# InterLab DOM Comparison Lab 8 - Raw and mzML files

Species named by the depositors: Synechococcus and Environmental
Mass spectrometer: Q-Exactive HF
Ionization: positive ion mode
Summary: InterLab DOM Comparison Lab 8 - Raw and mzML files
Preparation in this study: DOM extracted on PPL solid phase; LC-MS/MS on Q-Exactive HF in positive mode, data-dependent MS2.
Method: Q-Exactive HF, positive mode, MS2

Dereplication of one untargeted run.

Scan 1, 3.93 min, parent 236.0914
138.0550 (4, C7H8NO2+ (loss of C5H6O2)), 176.0704 (5, C10H10NO2+ (loss of C2H4O2)), 190.0859 (5, C11H12NO2+ (loss of CH2O2)), 192.0656 (5, C10H10NO3+ (loss of C2H4O)), 200.0705 (3, C12H10NO2+ (loss of 2 H2O)), 204.0655 (3, C11H10NO3+ (loss of CH4O)), 204.1018 (3), 218.0810 (56, C12H12NO3+ (loss of H2O)), 218.1168 (4), 236.0915 (100, C12H14NO4+ precursor)
Identity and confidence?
Ion formula C12H14NO4+; adduct and structure open. Confidence 1.00.

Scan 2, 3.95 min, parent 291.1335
124.0758 (30, C7H10NO+), 169.0858 (7, C9H13O3+), 170.0893 (13), 228.1311 (7), 245.1286 (45, C14H17N2O2+ (loss of CH2O2)), 246.1121 (10, C14H16NO3+ (loss of CH3NO)), 259.1086 (6, C14H15N2O3+ (loss of CH4O)), 273.1241 (11, C15H17N2O3+ (loss of H2O)), 274.1077 (6, C15H16NO4+ (loss of NH3)), 291.1344 (100, C15H19N2O4+ precursor)
Best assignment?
Ion formula C15H19N2O4+; adduct and structure open. Confidence 0.99.

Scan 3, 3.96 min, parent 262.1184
86.0970 (5, C5H12N+), 149.0345 (2, C7H5N2O2+), 173.1073 (3, C11H13N2+ (loss of C2H3NO3)), 202.0610 (6, C10H8N3O2+ (loss of C3H8O)), 216.1131 (2, C12H14N3O+ (loss of CH2O2)), 216.9001 (4), 217.0970 (23, C12H13N2O2+ (loss of CH3NO)), 220.0715 (15, C10H10N3O3+ (loss of C3H6)), 234.1235 (12, C12H16N3O2+ (loss of CO)), 262.1184 (100, C13H16N3O3+ precursor)
Annotation?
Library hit: Imazapyr; C13H15N3O3; [M+H]+; N1=C(c2ncccc2C(=O)O)NC(=O)C1(C)C(C)C.

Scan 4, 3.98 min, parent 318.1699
82.0655 (5, C5H8N+), 196.1331 (43, C11H18NO2+), 217.1859 (23), 258.1108 (3), 265.1065 (3), 272.1284 (4, C16H18NO3+ (loss of C2H6O)), 283.1180 (8), 286.1430 (3), 300.1591 (4, C18H22NO3+ (loss of H2O)), 318.1693 (100, C18H24NO4+ precursor)
Annotation?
Ion formula C18H24NO4+; adduct and structure open. Confidence 0.99.

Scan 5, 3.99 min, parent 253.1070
147.0803 (7, C10H11O+), 175.0752 (10, C11H11O2+ (loss of C2H6O3)), 177.0909 (8, C11H13O2+ (loss of C2H4O3)), 193.0859 (23, C11H13O3+ (loss of C2H4O2)), 207.1017 (15, C12H15O3+ (loss of CH2O2)), 211.0963 (100, C11H15O4+ (loss of C2H2O)), 221.0807 (10, C12H13O4+ (loss of CH4O)), 235.0963 (10, C13H15O4+ (loss of H2O)), 235.1329 (7), 253.1063 (99, C13H17O5+ precursor)
Annotation?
Ion formula C13H17O5+; adduct and structure open. Confidence 1.00.

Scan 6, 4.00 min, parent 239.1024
161.0708 (10, C9H9N2O+ (loss of C2H6O3)), 179.0813 (4, C9H11N2O2+ (loss of C2H4O2)), 180.0893 (2, C9H12N2O2+•), 189.0655 (2, C10H9N2O2+ (loss of CH6O2)), 193.0972 (2, C10H13N2O2+ (loss of CH2O2)), 207.0762 (18, C10H11N2O3+ (loss of CH4O)), 208.0603 (6, C10H10NO4+ (loss of CH5N)), 215.9098 (3), 221.0916 (6, C11H13N2O3+ (loss of H2O)), 239.1024 (100, C11H15N2O4+ precursor)
What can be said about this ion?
Likely formula C11H14N2O4 ([M+H]+, ion C11H15N2O4+). Confidence 0.95.
Structure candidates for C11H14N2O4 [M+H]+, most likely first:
3-[5-(3-methoxy-3-oxopropyl)pyrazin-2-yl]propanoic acid, COC(=O)CCc1cnc(CCC(=O)O)cn1 (17%)
something else (83%)

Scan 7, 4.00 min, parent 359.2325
107.0859 (6, C8H11+), 122.0966 (7, C8H12N+), 133.1012 (8, C10H13+), 135.0805 (8, C9H11O+), 149.0961 (12, C10H13O+), 161.0961 (9, C11H13O+), 164.1068 (7, C10H14NO+), 196.1331 (7, C11H18NO2+), 205.1335 (41, C12H17N2O+), 359.2330 (100, C21H31N2O3+ precursor)
What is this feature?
Ion formula C21H31N2O3+; adduct and structure open. Confidence 0.93.

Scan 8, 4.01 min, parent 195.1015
93.0703 (17, C7H9+), 107.0858 (27, C8H11+ (loss of C3H4O3)), 121.0649 (27, C8H9O+ (loss of C3H6O2)), 135.0804 (70, C9H11O+ (loss of C2H4O2)), 138.0662 (22), 149.0961 (28, C10H13O+ (loss of CH2O2)), 163.0752 (20, C10H11O2+ (loss of CH4O)), 177.0659 (19), 177.0909 (30, C11H13O2+ (loss of H2O)), 195.1016 (100, C11H15O3+ precursor)
What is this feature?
Ion formula C11H15O3+; adduct and structure open. Confidence 1.00.

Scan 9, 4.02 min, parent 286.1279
194.0810 (33, C10H12NO3+ (loss of C3H8O3)), 208.0966 (31, C11H14NO3+ (loss of C2H6O3)), 226.0707 (29, C10H12NO5+ (loss of C3H8O)), 226.1076 (55, C11H16NO4+ (loss of C2H4O2)), 240.1229 (37, C12H18NO4+ (loss of CH2O2)), 251.1272 (25), 254.1019 (60, C12H16NO5+ (loss of CH4O)), 268.1175 (42, C13H18NO5+ (loss of H2O)), 269.1019 (27, C13H17O6+ (loss of NH3)), 286.1274 (100, C13H20NO6+ precursor)
Which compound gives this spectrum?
Ion formula C13H20NO6+; adduct and structure open. Confidence 0.95.

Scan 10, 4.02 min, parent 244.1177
70.0658 (15, C4H8N+), 87.0445 (3), 115.0393 (26, C5H7O3+), 124.0759 (4), 130.0864 (14, C6H12NO2+), 152.0706 (4), 170.1539 (7), 184.0968 (18, C9H14NO3+ (loss of C2H4O2)), 212.0917 (100, C10H14NO4+ (loss of CH4O)), 244.1180 (18, C11H18NO5+ precursor)
Best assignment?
Likely formula C11H17NO5 ([M+H]+, ion C11H18NO5+). Class: Carboxylic acids and derivatives. Confidence 0.77.
Structure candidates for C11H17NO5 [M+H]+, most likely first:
methyl 1-(4-methoxy-4-oxobutanoyl)pyrrolidine-2-carboxylate, COC(=O)CCC(=O)N1CCCC1C(=O)OC (27%)
something else (73%)

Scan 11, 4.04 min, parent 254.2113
69.0706 (42, C5H9+), 101.0601 (31, C5H9O2+), 118.0865 (44, C5H12NO2+), 184.1335 (8, C10H18NO2+ (loss of C5H10)), 186.1488 (33, C10H20NO2+ (loss of C5H8)), 194.0811 (11), 198.0811 (8), 222.0757 (15), 236.0912 (8), 254.2113 (100, C15H28NO2+ precursor)
Which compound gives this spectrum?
Ion formula C15H28NO2+; adduct and structure open. Confidence 0.96.

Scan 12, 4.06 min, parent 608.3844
87.0446 (12, C4H7O2+), 89.0602 (100, C4H9O2+), 107.0705 (3), 130.0862 (4), 131.0703 (6), 133.0859 (85, C6H13O3+), 177.1120 (30, C8H17O4+), 221.1381 (6, C10H21O5+), 591.3582 (23), 608.3843 (7, C26H58NO14+ precursor)
Which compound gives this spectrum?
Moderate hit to HO-PEG13-OH, OCCOCCOCCOCCOCCOCCOCCOCCOCCOCCOCCOCCOCCO; C26H54O14 as [M+NH4]+. The formula is firmer than the structure.

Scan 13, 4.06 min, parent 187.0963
85.0653 (69, C5H9O+), 95.0496 (27, C6H7O+ (loss of C3H8O3)), 109.0651 (26, C7H9O+ (loss of C2H6O3)), 123.0442 (68, C7H7O2+ (loss of C2H8O2)), 127.0754 (100, C7H11O2+ (loss of C2H4O2)), 137.0596 (46, C8H9O2+ (loss of CH6O2)), 155.0701 (23, C8H11O3+ (loss of CH4O)), 163.9400 (33), 173.0807 (21, C8H13O4+ (loss of CH2)), 181.9507 (25)
What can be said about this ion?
Likely formula C9H14O4 ([M+H]+, ion C9H15O4+). Confidence 0.86.

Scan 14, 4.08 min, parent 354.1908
80.0500 (13, C5H6N+), 88.0398 (31, C3H6NO2+), 95.0859 (23, C7H11+), 175.1116 (9, C12H15O+), 202.1225 (15, C13H16NO+), 203.1065 (9, C13H15O2+), 234.1487 (13, C14H20NO2+), 262.1436 (16, C15H20NO3+ (loss of C3H8O3)), 294.1697 (57, C16H24NO4+ (loss of C2H4O2)), 354.1907 (100, C18H28NO6+ precursor)
Identity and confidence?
Likely formula C18H27NO6 ([M+H]+, ion C18H28NO6+). Confidence 0.97.
Structure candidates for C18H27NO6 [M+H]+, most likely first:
COC(=O)CC1C(C(C)=CC=CC(C)C(=O)OC)CNC1C(=O)OC (in silico) (14%)
something else (86%)

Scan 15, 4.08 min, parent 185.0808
79.0548 (33, C6H7+), 107.0495 (46, C7H7O+ (loss of C2H6O3)), 109.0651 (23, C7H9O+ (loss of C2H4O3)), 111.0443 (37, C6H7O2+ (loss of C3H6O2)), 125.0598 (67, C7H9O2+ (loss of C2H4O2)), 135.0440 (34, C8H7O2+ (loss of CH6O2)), 153.0545 (100, C8H9O3+ (loss of CH4O)), 153.0909 (19), 167.0702 (21, C9H11O3+ (loss of H2O)), 185.0809 (25, C9H13O4+ precursor)
Best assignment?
Ion formula C9H13O4+; adduct and structure open. Confidence 1.00.

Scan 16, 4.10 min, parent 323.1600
138.0914 (5, C8H12NO+), 182.0812 (10, C9H12NO3+), 217.0863 (6, C13H13O3+), 231.1013 (6, C14H15O3+ (loss of C2H8N2O2)), 259.0968 (5, C15H15O4+ (loss of CH8N2O)), 263.1396 (9, C14H19N2O3+ (loss of C2H4O2)), 277.1059 (7), 291.1339 (15, C15H19N2O4+ (loss of CH4O)), 305.1500 (11, C16H21N2O4+ (loss of H2O)), 323.1609 (100, C16H23N2O5+ precursor)
Best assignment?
Ion formula probably C16H23N2O5+. Confidence 0.75.

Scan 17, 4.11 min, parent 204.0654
126.0550 (4), 138.0550 (8, C7H8NO2+ (loss of C4H2O)), 144.0282 (3), 144.0656 (3), 162.0549 (61, C9H8NO2+ (loss of C2H2O)), 176.0707 (2), 176.1069 (2), 190.0499 (30, C10H8NO3+ (loss of CH2)), 204.0655 (100, C11H10NO3+ precursor)
Which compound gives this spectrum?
Likely formula C11H9NO3 ([M+H]+, ion C11H10NO3+). Confidence 0.89.

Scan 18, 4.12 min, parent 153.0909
57.0342 (22, C3H5O+ (loss of C6H8O)), 79.0548 (33, C6H7+ (loss of C3H6O2)), 93.0704 (32, C7H9+ (loss of C2H4O2)), 95.0496 (13, C6H7O+ (loss of C3H6O)), 97.0652 (13, C6H9O+ (loss of C3H4O)), 107.0859 (41, C8H11+ (loss of CH2O2)), 111.0444 (9, C6H7O2+ (loss of C3H6)), 111.0807 (96, C7H11O+ (loss of C2H2O)), 135.0805 (38, C9H11O+ (loss of H2O)), 153.0910 (100, C9H13O2+ precursor)
Identity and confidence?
Ion formula C9H13O2+; adduct and structure open. Possibly formed in the source. Confidence 1.00.

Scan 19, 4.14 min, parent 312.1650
59.0499 (13, C3H7O+), 117.0549 (100, C5H9O3+), 217.0652 (13), 234.1118 (9), 252.0861 (6), 262.1069 (7), 280.0817 (10), 280.1173 (13), 294.0967 (15), 294.1330 (19)
Best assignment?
Likely formula C12H22O8 ([M+NH4]+, ion C12H26NO8+). Confidence 0.96.
Structure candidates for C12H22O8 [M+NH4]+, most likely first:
COC(=O)COCCOCCOCCOCC(=O)OC (9%)
CC(O)C(=O)OCCOCCOCCOC(=O)C(C)O (8%)
O=C(O)CCOCCOCCOCCOCCC(=O)O (6%)
COCC(=O)OCCOCCOCCOC(=O)COC (4%)
something else (73%)

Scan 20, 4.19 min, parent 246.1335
123.0806 (5, C8H11O+), 137.0596 (9, C8H9O2+), 151.0753 (29, C9H11O2+ (loss of C2H9NO3)), 169.0858 (100, C9H13O3+ (loss of C2H7NO2)), 179.0702 (20, C10H11O3+ (loss of CH9NO2)), 197.0807 (73, C10H13O4+ (loss of CH7NO)), 215.0913 (58, C10H15O5+ (loss of CH5N)), 218.2766 (3), 229.1069 (14, C11H17O5+ (loss of NH3))
What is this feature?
Likely formula C11H16O5 ([M+NH4]+, ion C11H20NO5+). Confidence 0.99.

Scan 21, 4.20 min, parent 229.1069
79.0548 (6, C6H7+), 105.0702 (6, C8H9+), 123.0806 (14, C8H11O+), 137.0596 (18, C8H9O2+ (loss of C3H8O3)), 151.0753 (52, C9H11O2+ (loss of C2H6O3)), 155.0701 (6, C8H11O3+ (loss of C3H6O2)), 169.0858 (100, C9H13O3+ (loss of C2H4O2)), 179.0701 (23, C10H11O3+ (loss of CH6O2)), 197.0807 (30, C10H13O4+ (loss of CH4O)), 215.0913 (13, C10H15O5+ (loss of CH2))
What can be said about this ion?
Likely formula C11H16O5 ([M+H]+, ion C11H17O5+). Confidence 0.99.

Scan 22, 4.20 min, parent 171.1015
57.0342 (25, C3H5O+), 93.0703 (25, C7H9+ (loss of C2H6O3)), 97.0652 (24, C6H9O+ (loss of C3H6O2)), 107.0858 (85, C8H11+ (loss of CH2O2 + H2O)), 111.0807 (43, C7H11O+ (loss of C2H4O2)), 125.0962 (94, C8H13O+ (loss of CH2O2)), 135.0804 (30, C9H11O+ (loss of 2 H2O)), 148.0184 (44), 153.0909 (100, C9H13O2+ (loss of H2O)), 171.1014 (33, C9H15O3+ precursor)
Annotation?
Ion formula C9H15O3+; adduct and structure open. Confidence 1.00.

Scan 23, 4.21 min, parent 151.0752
55.0186 (28, C3H3O+ (loss of C6H8O)), 79.0548 (22, C6H7+ (loss of C3H4O2)), 81.0705 (14, C6H9+ (loss of C3H2O2)), 95.0860 (23, C7H11+ (loss of C2O2)), 105.0702 (43, C8H9+ (loss of CH2O2)), 107.0495 (22, C7H7O+ (loss of C2H4O)), 109.0651 (44, C7H9O+ (loss of C2H2O)), 123.0806 (51, C8H11O+ (loss of CO)), 133.0648 (35, C9H9O+ (loss of H2O)), 151.0756 (100, C9H11O2+ precursor)
Best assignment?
Ion formula C9H11O2+; adduct and structure open. Confidence 1.00. Possibly an in-source product of 20.

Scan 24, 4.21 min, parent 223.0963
121.0650 (17, C8H9O+), 135.0805 (28, C9H11O+ (loss of C3H4O3)), 149.0597 (100, C9H9O2+ (loss of C3H6O2)), 163.0753 (38, C10H11O2+ (loss of C2H4O2)), 177.0909 (8, C11H13O2+ (loss of CH2O2)), 181.0859 (10, C10H13O3+ (loss of C2H2O)), 191.0702 (16, C11H11O3+ (loss of CH4O)), 205.0859 (11, C12H13O3+ (loss of H2O)), 205.1222 (8), 223.0962 (51, C12H15O4+ precursor)
Which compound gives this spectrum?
Ion formula C12H15O4+; adduct and structure open. Confidence 1.00.

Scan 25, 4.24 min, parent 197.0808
107.0859 (27, C8H11+ (loss of C2H2O4)), 109.0651 (23, C7H9O+ (loss of C3H4O3)), 123.0806 (33, C8H11O+ (loss of C2H2O3)), 137.0597 (100, C8H9O2+ (loss of C2H4O2)), 151.0754 (67, C9H11O2+ (loss of CH2O2)), 165.0546 (20, C9H9O3+ (loss of CH4O)), 169.0859 (43, C9H13O3+ (loss of CO)), 179.0702 (27, C10H11O3+ (loss of H2O)), 179.1066 (46), 197.0810 (41, C10H13O4+ precursor)
Annotation?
Ion formula C10H13O4+; adduct and structure open. Confidence 1.00. Possibly an in-source product of 20.

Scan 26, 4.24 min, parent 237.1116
124.0758 (43), 149.0961 (27, C10H13O+ (loss of C3H4O3)), 163.0752 (24, C10H11O2+ (loss of C3H6O2)), 173.0961 (24, C12H13O+ (loss of CH2O2 + H2O)), 177.0910 (51, C11H13O2+ (loss of C2H4O2)), 177.1021 (24), 191.1065 (46, C12H15O2+ (loss of CH2O2)), 205.0972 (31), 219.1017 (54, C13H15O3+ (loss of H2O)), 237.1115 (100, C13H17O4+ precursor)
What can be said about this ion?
Ion formula C13H17O4+; adduct and structure open. Confidence 0.98.

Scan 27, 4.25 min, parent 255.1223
149.0961 (39, C10H13O+), 158.0270 (42), 177.0909 (64, C11H13O2+ (loss of C2H6O3)), 191.1066 (100, C12H15O2+ (loss of CH2O2 + H2O)), 201.0909 (44, C13H13O2+ (loss of 3 H2O)), 209.1173 (68, C12H17O3+ (loss of CH2O2)), 216.9412 (45), 219.1016 (88, C13H15O3+ (loss of 2 H2O)), 237.1120 (96, C13H17O4+ (loss of H2O)), 255.1224 (97, C13H19O5+ precursor)
Best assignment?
Likely formula C13H18O5 ([M+H]+, ion C13H19O5+). Confidence 0.88.

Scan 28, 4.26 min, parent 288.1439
111.0444 (35, C6H7O2+), 193.0859 (20, C11H13O3+ (loss of C2H9NO3)), 211.0966 (18, C11H15O4+ (loss of C2H7NO2)), 221.0810 (17, C12H13O4+ (loss of CH9NO2)), 228.1020 (17), 235.0963 (15, C13H15O4+ (loss of 2 H2O + NH3)), 239.0912 (100, C12H15O5+ (loss of CH7NO)), 247.0713 (18), 253.1072 (30, C13H17O5+ (loss of H2O + NH3)), 271.1180 (33, C13H19O6+ (loss of NH3))
Annotation?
Ion formula C13H22NO6+; adduct and structure open. Confidence 1.00.

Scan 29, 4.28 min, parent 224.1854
59.0498 (15, C3H7O+), 73.0654 (100, C4H9O+), 117.0912 (7, C6H13O2+), 131.1067 (26, C7H15O2+ (loss of C3H11NO2)), 164.0706 (16), 182.0812 (10), 192.0657 (11), 206.0808 (7), 207.1590 (15, C10H23O4+ (loss of NH3)), 215.7460 (7)
Identity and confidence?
Likely formula C10H22O4 ([M+NH4]+, ion C10H26NO4+). Confidence 0.97.

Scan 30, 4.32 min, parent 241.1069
121.0649 (7, C8H9O+), 139.0753 (38, C8H11O2+), 163.0752 (17, C10H11O2+ (loss of C2H6O3)), 167.0702 (12, C9H11O3+ (loss of C3H6O2)), 181.0425 (7), 181.0857 (100, C10H13O3+ (loss of C2H4O2)), 195.1015 (6, C11H15O3+ (loss of CH2O2)), 209.0808 (24, C11H13O4+ (loss of CH4O)), 223.0962 (8, C12H15O4+ (loss of H2O)), 241.1068 (16, C12H17O5+ precursor)
Identity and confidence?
Ion formula C12H17O5+; adduct and structure open. Confidence 1.00.

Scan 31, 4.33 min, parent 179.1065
93.0703 (5, C7H9+ (loss of C4H6O2)), 105.0702 (6, C8H9+ (loss of C3H6O2)), 107.0858 (14, C8H11+ (loss of C3H4O2)), 119.0857 (7, C9H11+ (loss of C2H4O2)), 128.9508 (6), 133.1012 (25, C10H13+ (loss of CH2O2)), 137.0961 (4, C9H13O+ (loss of C2H2O)), 146.9612 (6), 161.0960 (16, C11H13O+ (loss of H2O)), 179.1065 (100, C11H15O2+ precursor)
Which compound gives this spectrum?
Ion formula C11H15O2+; adduct and structure open. Confidence 1.00.

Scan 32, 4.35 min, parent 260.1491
95.0496 (37, C6H7O+), 107.0495 (12, C7H7O+), 143.0703 (6, C7H11O3+), 151.0753 (100, C9H11O2+), 153.0546 (15), 165.0908 (5, C10H13O2+ (loss of C2H9NO3)), 167.0702 (69, C9H11O3+ (loss of C3H11NO2)), 193.0858 (4, C11H13O3+ (loss of CH9NO2)), 211.0964 (45, C11H15O4+ (loss of CH7NO)), 225.1119 (56, C12H17O4+ (loss of H2O + NH3))
Best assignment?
Ion formula C12H22NO5+; adduct and structure open. Confidence 1.00.

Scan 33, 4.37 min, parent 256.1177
164.0704 (5, C9H10NO2+ (loss of C3H8O3)), 192.0653 (24, C10H10NO3+ (loss of C2H8O2)), 196.0967 (15, C10H14NO3+ (loss of C2H4O2)), 224.0914 (100, C11H14NO4+ (loss of CH4O)), 256.1177 (14, C12H18NO5+ precursor)
Identity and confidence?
Likely formula C12H17NO5 ([M+H]+, ion C12H18NO5+). Confidence 0.94.
Structure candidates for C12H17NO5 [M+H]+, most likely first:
COC(=O)CCC1(C)C=C(CC(=O)OC)NC1=O (8%)
COC(=O)C=C1CNC(=O)C1(C)CCC(=O)OC (6%)
COC(=O)CCC1C(=O)NC2(C)OC(=O)CC12C (4%)
something else (82%)

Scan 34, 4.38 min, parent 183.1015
95.0859 (32, C7H11+ (loss of C3H4O3)), 109.0650 (75, C7H9O+ (loss of C3H6O2)), 113.9639 (75), 123.0805 (100, C8H11O+ (loss of C2H4O2)), 125.0598 (43, C7H9O2+ (loss of C3H6O)), 131.9742 (45), 137.0960 (40, C9H13O+ (loss of CH2O2)), 159.9690 (33), 165.0909 (57, C10H13O2+ (loss of H2O)), 183.1015 (78, C10H15O3+ precursor)
Annotation?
Ion formula C10H15O3+; adduct and structure open. Confidence 0.98.

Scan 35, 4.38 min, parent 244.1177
152.0705 (19, C8H10NO2+ (loss of C3H8O3)), 152.0786 (21), 171.0653 (21, C8H11O4+ (loss of C3H7NO)), 184.0968 (50, C9H14NO3+ (loss of C2H4O2)), 194.0893 (21), 212.0914 (100, C10H14NO4+ (loss of CH4O)), 216.1015 (16), 218.2606 (70), 221.0764 (17), 244.1184 (40, C11H18NO5+ precursor)
Identity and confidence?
Ion formula C11H18NO5+; adduct and structure open. Class: Carboxylic acids and derivatives. Confidence 0.98.

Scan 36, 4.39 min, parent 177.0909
95.0496 (16, C6H7O+ (loss of C5H6O)), 107.0858 (6, C8H11+ (loss of C3H2O2)), 117.0701 (12, C9H9+ (loss of C2H4O2)), 131.0856 (20, C10H11+ (loss of CH2O2)), 135.0805 (7, C9H11O+ (loss of C2H2O)), 146.9612 (6), 149.0596 (6, C9H9O2+ (loss of C2H4)), 149.0961 (15, C10H13O+ (loss of CO)), 159.0804 (30, C11H11O+ (loss of H2O)), 177.0909 (100, C11H13O2+ precursor)
Identity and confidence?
Ion formula C11H13O2+; adduct and structure open. Confidence 0.99.

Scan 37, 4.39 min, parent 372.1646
220.9240 (43), 277.1073 (44, C15H17O5+ (loss of C2H9NO3)), 291.1229 (37, C16H19O5+ (loss of CH7NO3)), 294.0979 (40, C14H16NO6+ (loss of C3H10O2)), 337.0933 (45), 337.1279 (100, C17H21O7+ (loss of H2O + NH3)), 340.1028 (38), 354.1552 (41, C17H24NO7+ (loss of H2O)), 355.1388 (87, C17H23O8+ (loss of NH3)), 372.1622 (53, C17H26NO8+ precursor)
Which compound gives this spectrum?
Ion formula C17H26NO8+; adduct and structure open. Confidence 0.97.

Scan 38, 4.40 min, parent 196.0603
113.9639 (11), 131.9743 (6), 136.0757 (4), 140.0341 (100, C6H6NO3+ (loss of C3H4O)), 164.0705 (3), 178.1225 (3), 182.0448 (96, C8H8NO4+ (loss of CH2)), 196.0604 (91, C9H10NO4+ precursor)
Best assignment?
Likely formula C9H9NO4 ([M+H]+, ion C9H10NO4+). Confidence 0.97.
Structure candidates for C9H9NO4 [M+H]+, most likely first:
COC(=O)c1cccc(C(=O)OC)n1 (37%)
something else (63%)
